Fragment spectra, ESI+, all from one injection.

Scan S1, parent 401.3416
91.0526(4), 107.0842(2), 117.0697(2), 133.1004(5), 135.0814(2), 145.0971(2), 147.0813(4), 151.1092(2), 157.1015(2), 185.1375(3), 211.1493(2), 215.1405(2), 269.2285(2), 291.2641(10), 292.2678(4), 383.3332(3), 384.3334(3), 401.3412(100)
The ion is C27H45O2+. Class: Steroids and steroid derivatives. RT = 8.1 min.
Peak assignments: m/z 91.0526 C7H7+; m/z 107.0842 C8H11+; m/z 117.0697 C9H9+; m/z 133.1004 C10H13+; m/z 135.0814 C9H11O+; m/z 147.0813 C10H11O+; m/z 151.1092 C10H15O+; m/z 157.1015 C12H13+; m/z 211.1493 C16H19+; m/z 215.1405 C15H19O+; m/z 291.2641 C20H35O+; m/z 383.3332 C27H43O+ (loss of H2O); m/z 401.3412 precursor
Ranked candidates for C27H44O2 [M+H]+: alfacalcidol, C=C1C(=CC=C2CCCC3(C)C2CCC3C(C)CCCC(C)C)CC(O)CC1O (0.30); 7-Oxocholesterol, CC(C)CCCC(C)C1CCC2C3C(=O)C=C4CC(O)CCC4(C)C3CCC12C (0.06); CC(C)CCCC(C)C1CCC2C3C(O)CC4=CCC(=O)CC4(C)C3CCC12C (0.04); not listed (0.60)

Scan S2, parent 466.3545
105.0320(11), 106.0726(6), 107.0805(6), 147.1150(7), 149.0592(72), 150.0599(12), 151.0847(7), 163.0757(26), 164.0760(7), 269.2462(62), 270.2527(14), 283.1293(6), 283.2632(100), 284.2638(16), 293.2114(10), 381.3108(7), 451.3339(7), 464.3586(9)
Likely formula C27H44O5 ([M+NH4]+, ion C27H48NO5+). Class: Benzene and substituted derivatives. RT = 8.7 min.
Peak assignments: m/z 105.0320 C7H5O+; m/z 147.1150 C11H15+; m/z 149.0592 C9H9O2+; m/z 163.0757 C10H11O2+; m/z 269.2462 C17H33O2+; m/z 283.2632 C18H35O2+; m/z 293.2114 C18H29O3+
Ranked candidates for C27H44O5 [M+NH4]+: 2-(2-hexadecanoyloxyethoxy)ethyl benzoate, CCCCCCCCCCCCCCCC(=O)OCCOCCOC(=O)c1ccccc1 (0.52); not listed (0.48)

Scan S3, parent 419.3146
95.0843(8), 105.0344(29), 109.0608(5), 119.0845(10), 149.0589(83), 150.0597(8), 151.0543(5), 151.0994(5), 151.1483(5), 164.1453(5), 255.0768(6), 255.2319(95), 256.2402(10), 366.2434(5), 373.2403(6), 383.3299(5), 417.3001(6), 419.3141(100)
Likely formula C24H44O4 ([M+Na]+, ion C24H44NaO4+). This ion alone may not settle the call. RT = 8.3 min.
Peak assignments: m/z 105.0344 C7H5O+; m/z 109.0608 C5H10NaO+; m/z 119.0845 C9H11+; m/z 149.0589 C9H9O2+; m/z 151.1483 C11H19+; m/z 255.2319 C16H31O2+; m/z 419.3141 precursor

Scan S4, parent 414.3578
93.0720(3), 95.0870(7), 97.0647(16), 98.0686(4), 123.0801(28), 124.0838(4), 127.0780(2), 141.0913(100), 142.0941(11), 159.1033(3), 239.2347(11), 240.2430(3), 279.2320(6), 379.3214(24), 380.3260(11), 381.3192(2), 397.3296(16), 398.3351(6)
Likely formula C24H44O4 ([M+NH4]+, ion C24H48NO4+). RT = 8.3 min.
Peak assignments: m/z 97.0647 C6H9O+; m/z 123.0801 C8H11O+; m/z 141.0913 C8H13O2+; m/z 239.2347 C16H31O+; m/z 379.3214 C24H43O3+ (loss of H2O + NH3); m/z 397.3296 C24H45O4+ (loss of NH3)

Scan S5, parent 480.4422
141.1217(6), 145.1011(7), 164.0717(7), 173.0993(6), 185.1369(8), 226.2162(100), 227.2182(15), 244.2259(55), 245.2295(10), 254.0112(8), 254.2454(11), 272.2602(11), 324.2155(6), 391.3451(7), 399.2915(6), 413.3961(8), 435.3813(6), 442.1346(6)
The ion is C30H58NO3+. RT = 9.5 min.
Peak assignments: m/z 145.1011 C11H13+; m/z 226.2162 C14H28NO+; m/z 244.2259 C14H30NO2+; m/z 254.2454 C16H32NO+; m/z 413.3961 C26H53O3+ (loss of C4H5N); m/z 435.3813 C28H51O3+ (loss of C2H7N)

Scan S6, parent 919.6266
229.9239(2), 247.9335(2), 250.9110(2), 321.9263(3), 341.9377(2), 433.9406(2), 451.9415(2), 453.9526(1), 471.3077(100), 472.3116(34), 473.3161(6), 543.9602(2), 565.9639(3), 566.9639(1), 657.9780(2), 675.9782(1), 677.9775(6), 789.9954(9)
The ion is C54H88NaO10+. Class: Steroids and steroid derivatives. RT = 8.8 min

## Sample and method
Source: Homo sapiens
Mass spectrometer: maXis
Study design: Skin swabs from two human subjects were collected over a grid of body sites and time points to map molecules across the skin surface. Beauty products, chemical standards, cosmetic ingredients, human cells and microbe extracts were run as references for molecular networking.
Sample: material: skin swab
Data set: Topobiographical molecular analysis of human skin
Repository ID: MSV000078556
